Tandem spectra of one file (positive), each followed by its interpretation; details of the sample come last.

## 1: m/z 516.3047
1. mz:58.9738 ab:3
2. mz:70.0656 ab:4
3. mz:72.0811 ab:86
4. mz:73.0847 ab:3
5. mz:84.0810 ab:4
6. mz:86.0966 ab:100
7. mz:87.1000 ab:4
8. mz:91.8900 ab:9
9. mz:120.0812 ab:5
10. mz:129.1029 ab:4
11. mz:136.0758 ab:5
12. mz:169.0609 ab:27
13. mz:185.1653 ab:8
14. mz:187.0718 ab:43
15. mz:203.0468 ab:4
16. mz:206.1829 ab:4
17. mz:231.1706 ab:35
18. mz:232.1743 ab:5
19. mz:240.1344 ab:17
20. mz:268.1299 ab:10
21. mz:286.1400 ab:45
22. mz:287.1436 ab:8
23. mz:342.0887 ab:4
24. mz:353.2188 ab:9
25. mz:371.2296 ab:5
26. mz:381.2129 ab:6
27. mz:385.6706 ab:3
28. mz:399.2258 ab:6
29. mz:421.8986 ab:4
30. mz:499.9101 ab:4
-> C23H42N5O8+; most likely C23H41N5O8 as [M+H]+. No structure assigned. (p = 0.97). It comes off at 2.6 min.

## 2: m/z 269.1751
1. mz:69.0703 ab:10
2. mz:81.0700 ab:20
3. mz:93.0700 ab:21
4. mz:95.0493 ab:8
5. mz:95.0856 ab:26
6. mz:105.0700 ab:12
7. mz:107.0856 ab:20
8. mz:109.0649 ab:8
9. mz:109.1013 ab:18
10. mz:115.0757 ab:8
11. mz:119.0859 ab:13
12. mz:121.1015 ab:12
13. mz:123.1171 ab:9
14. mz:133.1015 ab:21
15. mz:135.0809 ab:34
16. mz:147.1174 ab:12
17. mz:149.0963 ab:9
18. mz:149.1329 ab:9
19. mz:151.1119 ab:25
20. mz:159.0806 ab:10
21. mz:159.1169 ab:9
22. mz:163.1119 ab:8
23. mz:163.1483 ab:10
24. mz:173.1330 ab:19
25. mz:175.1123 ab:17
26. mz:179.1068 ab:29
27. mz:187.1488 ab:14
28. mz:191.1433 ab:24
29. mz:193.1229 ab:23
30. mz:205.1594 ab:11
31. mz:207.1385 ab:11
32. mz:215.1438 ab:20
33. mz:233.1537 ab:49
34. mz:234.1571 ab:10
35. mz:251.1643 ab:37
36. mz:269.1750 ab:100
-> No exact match. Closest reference: Dihydroartemisinin, CC1CCC2C(C)C(O)OC3OC4(C)CCC1C32OO4 ([M+H-H2O]+ 267.1591), shifted by +2.0157 (+H2). That gives C15H25O4+. The formula is firmer than the structure. It comes off at 2.3 min.

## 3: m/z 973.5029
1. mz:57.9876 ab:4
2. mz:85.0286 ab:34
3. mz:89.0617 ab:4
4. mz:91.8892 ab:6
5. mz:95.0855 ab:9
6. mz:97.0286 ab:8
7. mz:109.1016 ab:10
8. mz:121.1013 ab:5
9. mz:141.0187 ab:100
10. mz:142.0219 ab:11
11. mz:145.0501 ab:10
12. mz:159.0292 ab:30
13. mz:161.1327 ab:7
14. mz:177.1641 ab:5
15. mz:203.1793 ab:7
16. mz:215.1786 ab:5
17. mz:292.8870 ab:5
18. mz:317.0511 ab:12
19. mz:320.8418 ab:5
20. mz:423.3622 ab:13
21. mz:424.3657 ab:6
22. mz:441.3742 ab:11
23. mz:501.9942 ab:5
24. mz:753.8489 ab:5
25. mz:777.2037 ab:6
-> C48H77O20+; most likely C48H76O20 as [M+H]+. No structure assigned. (p = 0.93). It comes off at 4.2 min.

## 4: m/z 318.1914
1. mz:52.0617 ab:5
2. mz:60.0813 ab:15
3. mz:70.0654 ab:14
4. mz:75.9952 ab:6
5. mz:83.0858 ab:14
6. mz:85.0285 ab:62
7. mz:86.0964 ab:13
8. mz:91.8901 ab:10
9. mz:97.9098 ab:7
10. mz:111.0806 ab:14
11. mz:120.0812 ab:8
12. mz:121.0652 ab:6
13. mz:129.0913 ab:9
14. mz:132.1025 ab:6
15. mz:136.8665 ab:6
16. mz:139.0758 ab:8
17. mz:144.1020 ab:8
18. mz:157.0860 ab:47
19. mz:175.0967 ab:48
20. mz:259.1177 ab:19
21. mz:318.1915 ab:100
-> Fragments are those of a acylcarnitine. Mass fits CAR 8:1;O2, C15H27NO6, as [M+H]+. It comes off at 2.3 min.

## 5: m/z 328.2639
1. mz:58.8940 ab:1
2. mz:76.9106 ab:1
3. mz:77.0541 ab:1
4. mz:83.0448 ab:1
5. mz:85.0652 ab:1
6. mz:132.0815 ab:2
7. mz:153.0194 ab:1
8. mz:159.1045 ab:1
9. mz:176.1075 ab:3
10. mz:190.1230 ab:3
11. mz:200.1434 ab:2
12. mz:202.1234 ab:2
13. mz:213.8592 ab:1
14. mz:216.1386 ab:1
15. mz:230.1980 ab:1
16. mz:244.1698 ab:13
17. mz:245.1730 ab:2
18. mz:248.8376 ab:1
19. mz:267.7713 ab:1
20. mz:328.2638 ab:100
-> Composition C22H34NO+; not identified further. (p = 0.99). It comes off at 4.3 min.

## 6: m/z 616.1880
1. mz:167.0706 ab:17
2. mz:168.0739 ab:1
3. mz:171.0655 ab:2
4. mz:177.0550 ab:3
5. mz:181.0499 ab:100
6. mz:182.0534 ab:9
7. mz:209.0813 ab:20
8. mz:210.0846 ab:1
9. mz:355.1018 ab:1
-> C26H34NO16+; most likely C26H30O16 as [M+NH4]+. No structure assigned. (p = 0.95). It comes off at 2.8 min.

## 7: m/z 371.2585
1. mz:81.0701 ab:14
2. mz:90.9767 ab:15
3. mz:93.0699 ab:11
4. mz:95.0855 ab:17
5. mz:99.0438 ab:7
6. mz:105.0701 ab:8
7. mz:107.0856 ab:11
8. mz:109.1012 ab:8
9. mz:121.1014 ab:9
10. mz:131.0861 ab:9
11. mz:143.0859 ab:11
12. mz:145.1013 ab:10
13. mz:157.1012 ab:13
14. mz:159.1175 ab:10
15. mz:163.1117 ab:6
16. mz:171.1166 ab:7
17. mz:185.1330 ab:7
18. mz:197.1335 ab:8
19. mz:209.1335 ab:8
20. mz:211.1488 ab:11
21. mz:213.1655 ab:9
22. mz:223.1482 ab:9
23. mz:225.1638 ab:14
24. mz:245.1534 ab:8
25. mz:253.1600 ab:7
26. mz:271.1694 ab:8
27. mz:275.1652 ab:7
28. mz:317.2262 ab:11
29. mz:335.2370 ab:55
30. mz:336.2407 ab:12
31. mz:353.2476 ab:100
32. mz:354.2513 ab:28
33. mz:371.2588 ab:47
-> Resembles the [M+H-H2O]+ spectrum of 12-Ketolithocholic acid (CC(CCC(=O)O)C1CCC2C3CCC4CC(O)CCC4(C)C3CC(=O)C12C, m/z 373.2737); the precursor differs by -H2. Ion formula C24H35O3+. The scaffold is a hypothesis. It comes off at 4.0 min.

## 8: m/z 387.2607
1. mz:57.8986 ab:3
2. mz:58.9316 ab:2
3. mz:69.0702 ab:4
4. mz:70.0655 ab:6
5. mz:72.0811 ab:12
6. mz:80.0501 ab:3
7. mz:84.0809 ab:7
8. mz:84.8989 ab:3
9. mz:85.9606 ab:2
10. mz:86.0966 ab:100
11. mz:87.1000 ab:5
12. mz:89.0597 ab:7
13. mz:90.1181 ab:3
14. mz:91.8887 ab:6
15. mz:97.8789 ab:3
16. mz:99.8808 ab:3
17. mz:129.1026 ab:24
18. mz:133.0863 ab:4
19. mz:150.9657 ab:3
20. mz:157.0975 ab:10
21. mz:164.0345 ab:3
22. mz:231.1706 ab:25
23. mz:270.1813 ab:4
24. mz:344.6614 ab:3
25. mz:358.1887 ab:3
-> C18H35N4O5+; most likely C18H34N4O5 as [M+H]+. No structure assigned. Class: Polypeptides. (p = 0.97). It comes off at 2.5 min.

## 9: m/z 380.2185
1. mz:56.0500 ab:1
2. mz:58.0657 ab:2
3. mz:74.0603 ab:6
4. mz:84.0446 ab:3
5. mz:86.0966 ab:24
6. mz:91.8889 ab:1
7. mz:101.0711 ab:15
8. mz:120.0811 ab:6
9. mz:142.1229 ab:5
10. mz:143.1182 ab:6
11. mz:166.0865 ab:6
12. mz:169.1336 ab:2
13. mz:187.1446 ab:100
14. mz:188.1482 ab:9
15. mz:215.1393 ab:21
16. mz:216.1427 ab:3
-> C19H30N3O5+; most likely C19H29N3O5 as [M+H]+. No structure assigned. Class: Polypeptides. (p = 1.00). It comes off at 2.8 min.
Ranked candidates for C19H29N3O5 [M+H]+: Thr-Ile-Phe, CCC(C)C(NC(=O)C(N)C(C)O)C(=O)NC(Cc1ccccc1)C(=O)O (0.44); Thr-Leu-Phe, CC(C)CC(NC(=O)C(N)C(C)O)C(=O)NC(Cc1ccccc1)C(=O)O (0.07); something else (0.49)

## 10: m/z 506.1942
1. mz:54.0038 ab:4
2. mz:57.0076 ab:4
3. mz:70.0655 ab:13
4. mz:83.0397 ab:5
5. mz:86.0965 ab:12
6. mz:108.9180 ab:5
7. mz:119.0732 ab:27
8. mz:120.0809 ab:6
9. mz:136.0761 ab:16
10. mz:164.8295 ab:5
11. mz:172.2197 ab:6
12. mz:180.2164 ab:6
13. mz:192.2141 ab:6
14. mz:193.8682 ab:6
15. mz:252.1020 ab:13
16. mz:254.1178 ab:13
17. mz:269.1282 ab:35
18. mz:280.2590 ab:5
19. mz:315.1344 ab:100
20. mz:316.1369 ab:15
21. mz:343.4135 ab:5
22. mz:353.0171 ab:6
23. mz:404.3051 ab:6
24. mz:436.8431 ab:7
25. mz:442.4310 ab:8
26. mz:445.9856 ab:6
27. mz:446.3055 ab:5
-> C27H28N3O7+; most likely C27H27N3O7 as [M+H]+. No structure assigned. (p = 0.90). It comes off at 2.4 min.

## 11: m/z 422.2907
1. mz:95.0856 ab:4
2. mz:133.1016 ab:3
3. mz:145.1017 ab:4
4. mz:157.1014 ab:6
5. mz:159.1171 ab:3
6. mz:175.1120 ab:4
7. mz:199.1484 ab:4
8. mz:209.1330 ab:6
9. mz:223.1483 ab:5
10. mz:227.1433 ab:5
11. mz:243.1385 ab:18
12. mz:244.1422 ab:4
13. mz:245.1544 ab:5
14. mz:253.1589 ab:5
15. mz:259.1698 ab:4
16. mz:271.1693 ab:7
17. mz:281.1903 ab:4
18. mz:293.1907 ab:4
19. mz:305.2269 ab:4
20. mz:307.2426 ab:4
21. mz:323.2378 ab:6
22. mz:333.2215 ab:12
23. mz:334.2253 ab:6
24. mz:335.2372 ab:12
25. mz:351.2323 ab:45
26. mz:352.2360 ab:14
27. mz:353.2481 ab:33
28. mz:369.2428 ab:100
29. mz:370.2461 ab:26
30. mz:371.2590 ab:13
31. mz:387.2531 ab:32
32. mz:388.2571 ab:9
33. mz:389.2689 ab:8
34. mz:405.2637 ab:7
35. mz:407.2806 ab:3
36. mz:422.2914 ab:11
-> C24H40NO5+; most likely C24H36O5 as [M+NH4]+. No structure assigned. Class: Steroids and steroid derivatives. (p = 0.97). It comes off at 4.1 min.
Ranked candidates for C24H36O5 [M+NH4]+: 3a-7,12-diketo-cholanic-acid, CC(CCC(=O)O)C1CCC2C3C(=O)CC4CC(O)CCC4(C)C3CC(=O)C12C (0.15); 3alpha,12alpha-Dihydroxy-6-oxo-5beta-chol-7-en-24-oic Acid, CC(CCC(=O)O)C1CCC2C3=CC(=O)C4CC(O)CCC4(C)C3CC(O)C21C (0.06); 6,7-diketolithocholic acid, CC(CCC(=O)O)C1CCC2C3C(=O)C(=O)C4CC(O)CCC4(C)C3CCC12C (0.05); something else (0.74)

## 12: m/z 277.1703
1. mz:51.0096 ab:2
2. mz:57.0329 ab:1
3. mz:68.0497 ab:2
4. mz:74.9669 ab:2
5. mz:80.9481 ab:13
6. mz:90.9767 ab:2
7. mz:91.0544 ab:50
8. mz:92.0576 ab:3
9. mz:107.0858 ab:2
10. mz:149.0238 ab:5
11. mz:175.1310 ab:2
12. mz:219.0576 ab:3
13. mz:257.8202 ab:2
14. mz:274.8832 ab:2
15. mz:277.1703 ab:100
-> Composition C19H21N2+; not identified further. (p = 0.92). It comes off at 3.5 min.

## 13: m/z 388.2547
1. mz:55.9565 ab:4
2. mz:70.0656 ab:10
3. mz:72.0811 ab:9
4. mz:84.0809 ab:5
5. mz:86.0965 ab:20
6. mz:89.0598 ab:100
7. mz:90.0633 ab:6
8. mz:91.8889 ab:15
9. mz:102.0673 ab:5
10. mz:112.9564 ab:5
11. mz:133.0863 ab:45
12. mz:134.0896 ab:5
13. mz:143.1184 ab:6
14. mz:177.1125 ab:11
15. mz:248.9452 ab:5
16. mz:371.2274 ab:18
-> Composition C16H38NO9+; not identified further. Class: Organooxygen compounds. (p = 0.99). It comes off at 2.4 min.

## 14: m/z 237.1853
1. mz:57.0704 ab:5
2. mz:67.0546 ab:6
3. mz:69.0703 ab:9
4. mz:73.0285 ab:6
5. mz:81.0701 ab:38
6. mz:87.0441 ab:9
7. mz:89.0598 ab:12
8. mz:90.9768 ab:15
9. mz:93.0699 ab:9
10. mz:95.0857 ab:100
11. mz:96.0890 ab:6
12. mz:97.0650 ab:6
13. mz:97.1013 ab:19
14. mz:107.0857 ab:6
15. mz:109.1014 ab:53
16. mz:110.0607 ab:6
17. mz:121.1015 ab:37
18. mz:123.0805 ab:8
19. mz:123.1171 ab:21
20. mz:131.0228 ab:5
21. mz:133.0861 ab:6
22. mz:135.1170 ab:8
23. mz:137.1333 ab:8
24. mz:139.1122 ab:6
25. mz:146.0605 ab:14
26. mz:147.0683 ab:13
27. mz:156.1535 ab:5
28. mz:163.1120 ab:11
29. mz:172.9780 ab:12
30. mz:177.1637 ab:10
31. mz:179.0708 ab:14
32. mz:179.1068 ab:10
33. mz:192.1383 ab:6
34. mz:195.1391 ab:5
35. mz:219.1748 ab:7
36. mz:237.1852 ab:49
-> Composition C15H25O2+; not identified further. (p = 1.00). It comes off at 3.2 min.

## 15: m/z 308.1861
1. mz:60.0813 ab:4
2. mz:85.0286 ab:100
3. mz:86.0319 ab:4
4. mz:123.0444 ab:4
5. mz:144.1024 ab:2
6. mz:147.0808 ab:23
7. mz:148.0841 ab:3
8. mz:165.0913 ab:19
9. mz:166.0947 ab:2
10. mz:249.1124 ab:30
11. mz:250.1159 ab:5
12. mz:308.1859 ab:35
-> Composition C17H26NO4+; not identified further. (p = 1.00). It comes off at 3.3 min.

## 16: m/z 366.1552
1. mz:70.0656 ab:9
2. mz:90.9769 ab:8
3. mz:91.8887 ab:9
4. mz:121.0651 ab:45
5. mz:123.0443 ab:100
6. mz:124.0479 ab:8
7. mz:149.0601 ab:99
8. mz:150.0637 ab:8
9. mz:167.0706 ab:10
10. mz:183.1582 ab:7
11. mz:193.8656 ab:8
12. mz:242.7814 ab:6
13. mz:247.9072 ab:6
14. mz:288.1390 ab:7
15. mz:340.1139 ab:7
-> C18H24NO7+; most likely C18H20O7 as [M+NH4]+. No structure assigned. (p = 0.91). It comes off at 3.0 min.

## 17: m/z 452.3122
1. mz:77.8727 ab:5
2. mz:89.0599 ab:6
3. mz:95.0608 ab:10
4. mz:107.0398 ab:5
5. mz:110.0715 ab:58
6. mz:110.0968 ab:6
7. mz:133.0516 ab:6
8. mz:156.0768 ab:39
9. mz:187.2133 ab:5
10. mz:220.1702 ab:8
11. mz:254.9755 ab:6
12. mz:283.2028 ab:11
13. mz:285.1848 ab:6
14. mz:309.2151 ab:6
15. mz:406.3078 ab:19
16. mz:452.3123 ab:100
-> C24H42N3O5+; most likely C24H41N3O5 as [M+H]+. No structure assigned. (p = 0.77). It comes off at 3.6 min.
Ranked candidates for C24H41N3O5 [M+H]+: O=C(O)CCCCCCCCCCCCCCCCC(=O)NC(Cc1cnc[nH]1)C(=O)O (in silico) (0.12); O=C(CCCCCCCC1OC1CCCCCCCCO)NC(Cc1cnc[nH]1)C(=O)O (in silico) (0.07); something else (0.81)

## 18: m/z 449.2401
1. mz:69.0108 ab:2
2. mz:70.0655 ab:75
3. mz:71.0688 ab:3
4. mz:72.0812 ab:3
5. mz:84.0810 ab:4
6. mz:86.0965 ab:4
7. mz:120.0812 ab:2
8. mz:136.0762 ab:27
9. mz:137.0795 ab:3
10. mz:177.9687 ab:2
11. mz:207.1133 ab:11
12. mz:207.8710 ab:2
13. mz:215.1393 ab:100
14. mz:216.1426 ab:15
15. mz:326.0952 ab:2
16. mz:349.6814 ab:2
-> C22H33N4O6+; most likely C22H32N4O6 as [M+H]+. No structure assigned. Class: Polypeptides. (p = 0.98). It comes off at 2.3 min.
Ranked candidates for C22H32N4O6 [M+H]+: CC(N)C(=O)NC(Cc1ccc(O)cc1)C(=O)N1CCCC1C(=O)NC(C(=O)O)C(C)C (in silico) (0.09); CC(NC(=O)C(N)Cc1ccc(O)cc1)C(=O)N1CCCC1C(=O)NC(C(=O)O)C(C)C (in silico) (0.05); something else (0.86)

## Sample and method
Organism: Homo sapiens
Mass spectrometer: Q Exactive
Preparation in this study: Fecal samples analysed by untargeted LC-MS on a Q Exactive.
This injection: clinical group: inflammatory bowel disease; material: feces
Dataset: IBD Stool Samples Metabolomics
Tags: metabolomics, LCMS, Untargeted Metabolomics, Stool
